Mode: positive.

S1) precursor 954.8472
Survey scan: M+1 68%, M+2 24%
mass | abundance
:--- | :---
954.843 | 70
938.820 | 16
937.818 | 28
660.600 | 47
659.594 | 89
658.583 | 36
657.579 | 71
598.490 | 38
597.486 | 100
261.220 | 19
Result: [M+NH4]+ of TG 58:5, C61H108O6 (rule-based lipid annotation). Only the total of carbons and double bonds is known. tR 576 s. CE 20.
Fragment ions: 261.220 C18H29O+ | 597.486 C39H65O4+ | 657.579 C43H77O4+ | 659.594 C43H79O4+ | 937.818 C61H109O6+ | 938.820 C60H108NO6+ | 954.843 precursor

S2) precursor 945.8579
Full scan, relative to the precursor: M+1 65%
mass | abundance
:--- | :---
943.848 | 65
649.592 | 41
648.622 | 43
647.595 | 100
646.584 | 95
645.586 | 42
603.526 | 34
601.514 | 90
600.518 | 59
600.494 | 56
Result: Composition C59H113N2O6+; not identified further. This ion alone may not settle the call. tR 587 s. CE 20.
Fragment ions: 600.518 C35H70NO6+ | 601.514 C34H69N2O6+ | 603.526 C38H69NO4+• | 649.592 C40H77N2O4+

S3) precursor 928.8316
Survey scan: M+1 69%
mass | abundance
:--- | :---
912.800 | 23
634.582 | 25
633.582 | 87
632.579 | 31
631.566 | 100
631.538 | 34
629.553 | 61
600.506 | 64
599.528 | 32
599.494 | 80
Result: Composition C59H110NO6+; not identified further. Likely class: Glycerolipids. tR 576 s. CE 20.
Fragment ions: 599.494 C38H65NO4+• | 629.553 C41H73O4+ | 631.566 C41H75O4+ | 632.579 C37H78NO6+ | 633.582 C41H77O4+ | 912.800 C58H106NO6+

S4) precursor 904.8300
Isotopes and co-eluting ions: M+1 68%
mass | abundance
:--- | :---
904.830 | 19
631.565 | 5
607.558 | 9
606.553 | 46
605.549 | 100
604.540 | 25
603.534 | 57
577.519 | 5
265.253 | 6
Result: triacylglycerol; TG 54:2; C57H106O6; [M+NH4]+. Only the total of carbons and double bonds is known. tR 578 s. CE 20.
Fragment ions: 265.253 C18H33O+ | 577.519 C37H69O4+ | 603.534 C39H71O4+ | 605.549 C39H73O4+ | 631.565 C41H75O4+ | 904.830 precursor

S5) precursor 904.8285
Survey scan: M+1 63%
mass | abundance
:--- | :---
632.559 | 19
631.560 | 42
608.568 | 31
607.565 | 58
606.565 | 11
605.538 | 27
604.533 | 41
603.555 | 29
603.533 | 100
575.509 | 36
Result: Composition C57H110NO6+; not identified further. tR 595 s. CE 20.
Fragment ions: 603.533 C39H71O4+ | 603.555 C36H75O6+ | 604.533 C38H70NO4+ | 607.565 C39H75O4+ | 632.559 C40H74NO4+

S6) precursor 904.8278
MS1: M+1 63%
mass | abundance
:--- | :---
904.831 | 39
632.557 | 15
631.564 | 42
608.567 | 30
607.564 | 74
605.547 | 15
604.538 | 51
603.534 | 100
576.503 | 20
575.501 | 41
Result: [M+NH4]+ of TG 54:2, C57H106O6 (rule-based lipid annotation). Only the total of carbons and double bonds is known. tR 592 s. CE 20.
Fragment ions: 575.501 C37H67O4+ | 603.534 C39H71O4+ | 605.547 C39H73O4+ | 607.564 C39H75O4+ | 631.564 C41H75O4+ | 904.831 precursor

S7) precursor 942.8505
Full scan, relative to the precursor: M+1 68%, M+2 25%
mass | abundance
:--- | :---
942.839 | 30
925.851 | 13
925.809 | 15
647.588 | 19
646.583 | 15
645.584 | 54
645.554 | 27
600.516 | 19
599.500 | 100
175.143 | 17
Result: [M+NH4]+ of TG 57:4, C60H108O6 (rule-based lipid annotation). tR 588 s. CE 20.
Fragment ions: 645.584 C42H77O4+ | 647.588 C41H77NO4+• | 925.851 C60H111NO5+• | 942.839 precursor

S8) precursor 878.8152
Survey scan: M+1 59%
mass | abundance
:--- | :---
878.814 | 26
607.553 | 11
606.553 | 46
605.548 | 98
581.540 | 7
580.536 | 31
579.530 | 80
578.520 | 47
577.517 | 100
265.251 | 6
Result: triacylglycerol; TG 52:1; C55H104O6; [M+NH4]+. tR 582 s. CE 20.
Fragment ions: 577.517 C37H69O4+ | 605.548 C39H73O4+ | 878.814 precursor

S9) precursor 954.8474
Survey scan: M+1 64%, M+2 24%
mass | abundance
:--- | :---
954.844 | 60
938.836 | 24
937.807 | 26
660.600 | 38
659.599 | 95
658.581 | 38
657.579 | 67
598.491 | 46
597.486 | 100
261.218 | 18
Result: Composition C61H112NO6+; not identified further. Likely class: Glycerolipids. tR 583 s. CE 20.
Fragment ions: 597.486 C39H65O4+ | 657.579 C43H77O4+ | 658.581 C42H76NO4+ | 659.599 C43H79O4+ | 954.844 precursor

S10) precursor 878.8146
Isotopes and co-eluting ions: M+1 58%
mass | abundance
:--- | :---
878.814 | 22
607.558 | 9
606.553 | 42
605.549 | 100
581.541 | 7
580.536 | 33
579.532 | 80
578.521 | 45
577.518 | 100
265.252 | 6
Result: Lipid: TG 52:1 (C55H104O6, [M+NH4]+). tR 579 s. CE 20.
Fragment ions: 265.252 C18H33O+ | 577.518 C37H69O4+ | 579.532 C37H71O4+ | 605.549 C39H73O4+ | 878.814 precursor

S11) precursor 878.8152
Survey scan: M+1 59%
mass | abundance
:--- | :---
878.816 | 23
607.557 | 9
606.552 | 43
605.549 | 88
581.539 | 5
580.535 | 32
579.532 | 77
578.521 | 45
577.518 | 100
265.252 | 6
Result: Level 3: TG 52:1 | C55H104O6 | [M+NH4]+. Only the total of carbons and double bonds is known. tR 582 s. CE 20.
Fragment ions: 265.252 C18H33O+ | 577.518 C37H69O4+ | 579.532 C37H71O4+ | 605.549 C39H73O4+ | 878.816 precursor

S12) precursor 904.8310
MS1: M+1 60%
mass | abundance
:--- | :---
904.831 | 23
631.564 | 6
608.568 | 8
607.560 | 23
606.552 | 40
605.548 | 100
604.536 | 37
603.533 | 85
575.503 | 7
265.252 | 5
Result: Lipid: TG 54:2 (C57H106O6, [M+NH4]+). Sum composition; the individual chains are not resolved. tR 583 s. CE 20.
Fragment ions: 265.252 C18H33O+ | 575.503 C37H67O4+ | 603.533 C39H71O4+ | 605.548 C39H73O4+ | 631.564 C41H75O4+ | 904.831 precursor

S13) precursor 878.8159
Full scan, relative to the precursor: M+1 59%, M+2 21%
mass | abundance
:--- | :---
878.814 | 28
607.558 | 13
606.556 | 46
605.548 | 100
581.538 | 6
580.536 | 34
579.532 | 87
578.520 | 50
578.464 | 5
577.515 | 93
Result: triacylglycerol; TG 52:1; C55H104O6; [M+NH4]+. tR 584 s. CE 20.
Fragment ions: 579.532 C37H71O4+ | 605.548 C39H73O4+ | 878.814 precursor

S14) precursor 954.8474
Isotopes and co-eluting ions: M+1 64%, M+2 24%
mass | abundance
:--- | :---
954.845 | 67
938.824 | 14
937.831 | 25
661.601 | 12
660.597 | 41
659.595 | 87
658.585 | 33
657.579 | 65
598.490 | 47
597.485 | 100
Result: [M+NH4]+ of TG 58:5, C61H108O6 (rule-based lipid annotation). Only the total of carbons and double bonds is known. tR 582 s. CE 20.
Fragment ions: 597.485 C39H65O4+ | 657.579 C43H77O4+ | 659.595 C43H79O4+ | 938.824 C61H110O6+• | 954.845 precursor

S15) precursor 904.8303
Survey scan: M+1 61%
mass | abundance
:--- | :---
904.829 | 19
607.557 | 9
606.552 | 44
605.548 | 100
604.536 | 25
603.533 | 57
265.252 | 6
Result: triacylglycerol; TG 54:2; C57H106O6; [M+NH4]+. Sum composition; the individual chains are not resolved. tR 579 s. CE 20.
Fragment ions: 265.252 C18H33O+ | 603.533 C39H71O4+ | 605.548 C39H73O4+ | 904.829 precursor

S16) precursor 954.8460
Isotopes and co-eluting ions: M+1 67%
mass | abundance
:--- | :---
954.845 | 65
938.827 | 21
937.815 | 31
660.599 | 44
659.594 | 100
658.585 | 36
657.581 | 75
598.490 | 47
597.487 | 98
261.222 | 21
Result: triacylglycerol; TG 58:5; C61H108O6; [M+NH4]+. Sum composition; the individual chains are not resolved. tR 580 s. CE 20.
Fragment ions: 261.222 C18H29O+ | 597.487 C39H65O4+ | 657.581 C43H77O4+ | 659.594 C43H79O4+ | 938.827 C61H110O6+• | 954.845 precursor

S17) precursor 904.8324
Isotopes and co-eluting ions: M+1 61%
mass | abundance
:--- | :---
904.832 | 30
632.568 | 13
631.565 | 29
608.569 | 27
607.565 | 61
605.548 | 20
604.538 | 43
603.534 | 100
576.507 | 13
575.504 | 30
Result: Lipid: TG 54:2 (C57H106O6, [M+NH4]+). tR 588 s. CE 20.
Fragment ions: 575.504 C37H67O4+ | 603.534 C39H71O4+ | 605.548 C39H73O4+ | 607.565 C39H75O4+ | 631.565 C41H75O4+ | 904.832 precursor

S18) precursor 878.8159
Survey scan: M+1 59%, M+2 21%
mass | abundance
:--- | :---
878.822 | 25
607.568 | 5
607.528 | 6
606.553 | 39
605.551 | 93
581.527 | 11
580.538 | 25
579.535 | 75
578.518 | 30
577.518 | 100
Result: Level 3: TG 52:1 | C55H104O6 | [M+NH4]+. tR 585 s. CE 20.
Fragment ions: 577.518 C37H69O4+ | 579.535 C37H71O4+ | 605.551 C39H73O4+ | 607.528 C38H71O5+ | 607.568 C39H75O4+ | 878.822 precursor

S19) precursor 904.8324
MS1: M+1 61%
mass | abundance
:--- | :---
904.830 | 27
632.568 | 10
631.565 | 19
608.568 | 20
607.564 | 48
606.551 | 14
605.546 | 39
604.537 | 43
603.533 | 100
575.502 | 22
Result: Level 3: TG 54:2 | C57H106O6 | [M+NH4]+. tR 586 s. CE 20.
Fragment ions: 575.502 C37H67O4+ | 603.533 C39H71O4+ | 607.564 C39H75O4+ | 631.565 C41H75O4+ | 904.830 precursor

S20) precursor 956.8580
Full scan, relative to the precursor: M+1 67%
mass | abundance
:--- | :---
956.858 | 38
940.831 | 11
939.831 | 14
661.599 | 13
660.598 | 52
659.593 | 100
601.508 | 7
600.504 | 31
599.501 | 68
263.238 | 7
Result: Lipid: TG 58:4 (C61H110O6, [M+NH4]+). tR 595 s. CE 20.
Fragment ions: 263.238 C18H31O+ | 599.501 C39H67O4+ | 940.831 C60H110NO6+ | 956.858 precursor

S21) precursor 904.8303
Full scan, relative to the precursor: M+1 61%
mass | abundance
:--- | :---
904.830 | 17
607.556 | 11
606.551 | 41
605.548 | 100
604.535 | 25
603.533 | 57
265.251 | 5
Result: triacylglycerol; TG 54:2; C57H106O6; [M+NH4]+. Sum composition; the individual chains are not resolved. tR 581 s. CE 20.
Fragment ions: 265.251 C18H33O+ | 603.533 C39H71O4+ | 605.548 C39H73O4+ | 904.830 precursor

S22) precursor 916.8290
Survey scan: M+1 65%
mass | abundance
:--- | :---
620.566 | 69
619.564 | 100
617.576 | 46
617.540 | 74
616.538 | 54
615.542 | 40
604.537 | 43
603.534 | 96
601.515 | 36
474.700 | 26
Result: Composition C58H110NO6+; not identified further. tR 577 s. CE 20.
Fragment ions: 603.534 C39H71O4+ | 617.540 C39H71NO4+• | 617.576 C40H75NO3+• | 619.564 C40H75O4+

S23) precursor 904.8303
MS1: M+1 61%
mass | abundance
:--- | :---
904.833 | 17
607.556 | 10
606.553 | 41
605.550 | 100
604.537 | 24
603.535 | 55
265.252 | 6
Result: Level 3: TG 54:2 | C57H106O6 | [M+NH4]+. Only the total of carbons and double bonds is known. tR 580 s. CE 20.
Fragment ions: 265.252 C18H33O+ | 603.535 C39H71O4+ | 605.550 C39H73O4+ | 904.833 precursor

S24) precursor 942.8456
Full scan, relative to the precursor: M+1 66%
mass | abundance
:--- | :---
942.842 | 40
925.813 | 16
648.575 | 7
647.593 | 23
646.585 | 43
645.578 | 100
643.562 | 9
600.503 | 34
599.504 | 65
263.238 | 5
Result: triacylglycerol; TG 57:4; C60H108O6; [M+NH4]+. Sum composition; the individual chains are not resolved. tR 585 s. CE 20.
Fragment ions: 263.238 C18H31O+ | 599.504 C39H67O4+ | 645.578 C42H77O4+ | 647.593 C42H79O4+ | 942.842 precursor

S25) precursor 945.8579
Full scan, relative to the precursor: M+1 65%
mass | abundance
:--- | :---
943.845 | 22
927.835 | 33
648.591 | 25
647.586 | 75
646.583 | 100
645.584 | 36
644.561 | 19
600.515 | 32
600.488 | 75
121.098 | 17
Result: Composition C59H113N2O6+; not identified further. This ion alone may not settle the call. tR 586 s. CE 20.
Fragment ions: 644.561 C41H74NO4+ | 645.584 C42H77O4+ | 647.586 C41H77NO4+•

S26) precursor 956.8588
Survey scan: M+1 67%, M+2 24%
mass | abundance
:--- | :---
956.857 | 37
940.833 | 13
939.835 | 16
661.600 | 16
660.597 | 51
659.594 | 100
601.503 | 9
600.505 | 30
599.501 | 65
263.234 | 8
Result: Composition C61H114NO6+; not identified further. tR 596 s. CE 20.
Fragment ions: 599.501 C39H67O4+ | 659.594 C43H79O4+ | 660.597 C42H78NO4+ | 939.835 C61H111O6+ | 940.833 C60H110NO6+ | 956.857 precursor

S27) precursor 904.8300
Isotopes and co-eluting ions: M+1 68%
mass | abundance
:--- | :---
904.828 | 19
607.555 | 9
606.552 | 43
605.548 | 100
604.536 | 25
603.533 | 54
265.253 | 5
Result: Level 3: TG 54:2 | C57H106O6 | [M+NH4]+. tR 579 s. CE 20.
Fragment ions: 265.253 C18H33O+ | 603.533 C39H71O4+ | 605.548 C39H73O4+ | 904.828 precursor

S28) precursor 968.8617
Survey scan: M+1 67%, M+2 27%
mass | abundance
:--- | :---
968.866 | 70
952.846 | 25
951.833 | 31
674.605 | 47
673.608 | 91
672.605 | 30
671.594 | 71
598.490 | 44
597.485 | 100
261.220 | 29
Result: Composition C62H114NO6+; not identified further. tR 594 s. CE 20.
Fragment ions: 261.220 C18H29O+ | 597.485 C39H65O4+ | 671.594 C44H79O4+ | 672.605 C44H80O4+• | 674.605 C43H80NO4+ | 951.833 C62H111O6+ | 952.846 C62H112O6+• | 968.866 precursor

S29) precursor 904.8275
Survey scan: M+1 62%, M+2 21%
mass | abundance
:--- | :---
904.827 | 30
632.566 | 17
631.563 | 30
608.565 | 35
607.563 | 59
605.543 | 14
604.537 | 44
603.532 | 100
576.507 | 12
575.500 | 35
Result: Composition C57H110NO6+; not identified further. Likely class: Glycerolipids. tR 590 s. CE 20.
Fragment ions: 575.500 C37H67O4+ | 603.532 C39H71O4+ | 607.563 C39H75O4+ | 608.565 C38H74NO4+ | 631.563 C41H75O4+ | 904.827 precursor

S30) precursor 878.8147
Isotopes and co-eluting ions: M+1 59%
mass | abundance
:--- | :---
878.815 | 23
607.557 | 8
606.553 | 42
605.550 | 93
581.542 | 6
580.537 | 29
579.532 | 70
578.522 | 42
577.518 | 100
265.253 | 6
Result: triacylglycerol; TG 52:1; C55H104O6; [M+NH4]+. Sum composition; the individual chains are not resolved. tR 577 s. CE 20.
Fragment ions: 265.253 C18H33O+ | 577.518 C37H69O4+ | 579.532 C37H71O4+ | 605.550 C39H73O4+ | 878.815 precursor

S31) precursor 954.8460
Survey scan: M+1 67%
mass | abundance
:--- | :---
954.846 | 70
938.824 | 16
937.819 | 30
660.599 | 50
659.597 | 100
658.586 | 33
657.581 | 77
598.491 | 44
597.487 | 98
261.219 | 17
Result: triacylglycerol; TG 58:5; C61H108O6; [M+NH4]+. Sum composition; the individual chains are not resolved. tR 581 s. CE 20.
Fragment ions: 597.487 C39H65O4+ | 657.581 C43H77O4+ | 659.597 C43H79O4+ | 937.819 C61H109O6+ | 938.824 C61H110O6+• | 954.846 precursor

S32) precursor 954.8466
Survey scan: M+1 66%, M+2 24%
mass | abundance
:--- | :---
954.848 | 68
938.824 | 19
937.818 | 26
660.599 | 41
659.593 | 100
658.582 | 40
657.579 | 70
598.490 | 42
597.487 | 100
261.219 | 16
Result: Level 3: TG 58:5 | C61H108O6 | [M+NH4]+. Only the total of carbons and double bonds is known. tR 577 s. CE 20.
Fragment ions: 597.487 C39H65O4+ | 657.579 C43H77O4+ | 937.818 C61H109O6+ | 938.824 C61H110O6+• | 954.848 precursor

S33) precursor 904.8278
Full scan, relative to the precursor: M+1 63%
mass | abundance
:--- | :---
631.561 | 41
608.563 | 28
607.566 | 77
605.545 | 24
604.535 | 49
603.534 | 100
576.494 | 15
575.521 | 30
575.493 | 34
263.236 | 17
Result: Composition C57H110NO6+; not identified further. tR 593 s. CE 20.
Fragment ions: 263.236 C18H31O+ | 575.493 C36H65NO4+• | 603.534 C39H71O4+ | 607.566 C39H75O4+ | 608.563 C38H74NO4+

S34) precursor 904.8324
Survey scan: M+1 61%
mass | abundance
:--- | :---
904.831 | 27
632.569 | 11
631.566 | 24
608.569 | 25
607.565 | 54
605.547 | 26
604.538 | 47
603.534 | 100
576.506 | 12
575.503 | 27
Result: triacylglycerol; TG 54:2; C57H106O6; [M+NH4]+. Sum composition; the individual chains are not resolved. tR 587 s. CE 20.
Fragment ions: 575.503 C37H67O4+ | 603.534 C39H71O4+ | 605.547 C39H73O4+ | 607.565 C39H75O4+ | 631.566 C41H75O4+ | 904.831 precursor

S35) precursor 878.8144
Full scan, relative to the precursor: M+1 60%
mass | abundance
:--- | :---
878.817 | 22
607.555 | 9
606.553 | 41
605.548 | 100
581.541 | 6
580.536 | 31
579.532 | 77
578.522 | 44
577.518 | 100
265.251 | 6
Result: Level 3: TG 52:1 | C55H104O6 | [M+NH4]+. Only the total of carbons and double bonds is known. tR 576 s. CE 20.
Fragment ions: 577.518 C37H69O4+ | 579.532 C37H71O4+ | 605.548 C39H73O4+ | 878.817 precursor

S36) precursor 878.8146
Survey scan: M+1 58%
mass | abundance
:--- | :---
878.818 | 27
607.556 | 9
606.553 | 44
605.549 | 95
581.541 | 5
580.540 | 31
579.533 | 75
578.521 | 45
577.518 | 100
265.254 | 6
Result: [M+NH4]+ of TG 52:1, C55H104O6 (rule-based lipid annotation). Only the total of carbons and double bonds is known. tR 580 s. CE 20.
Fragment ions: 265.254 C18H33O+ | 577.518 C37H69O4+ | 579.533 C37H71O4+ | 605.549 C39H73O4+ | 878.818 precursor

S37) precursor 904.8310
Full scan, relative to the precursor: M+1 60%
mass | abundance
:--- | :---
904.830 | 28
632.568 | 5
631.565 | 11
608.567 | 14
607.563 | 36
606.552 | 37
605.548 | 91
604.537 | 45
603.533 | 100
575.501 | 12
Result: [M+NH4]+ of TG 54:2, C57H106O6 (rule-based lipid annotation). tR 584 s. CE 20.
Fragment ions: 575.501 C37H67O4+ | 603.533 C39H71O4+ | 605.548 C39H73O4+ | 607.563 C39H75O4+ | 631.565 C41H75O4+ | 904.830 precursor

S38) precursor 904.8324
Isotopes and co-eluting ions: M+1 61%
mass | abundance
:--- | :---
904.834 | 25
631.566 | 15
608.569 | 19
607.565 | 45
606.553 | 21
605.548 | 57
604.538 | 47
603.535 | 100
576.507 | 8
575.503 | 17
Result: Level 3: TG 54:2 | C57H106O6 | [M+NH4]+. Only the total of carbons and double bonds is known. tR 585 s. CE 20.
Fragment ions: 575.503 C37H67O4+ | 603.535 C39H71O4+ | 605.548 C39H73O4+ | 607.565 C39H75O4+ | 631.566 C41H75O4+ | 904.834 precursor

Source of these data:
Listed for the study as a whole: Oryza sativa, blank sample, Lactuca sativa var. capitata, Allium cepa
Instrument: Waters Xevo G2 Q-Tof
Sample metadata: organism: Glycine max; tissue: seed
Dataset: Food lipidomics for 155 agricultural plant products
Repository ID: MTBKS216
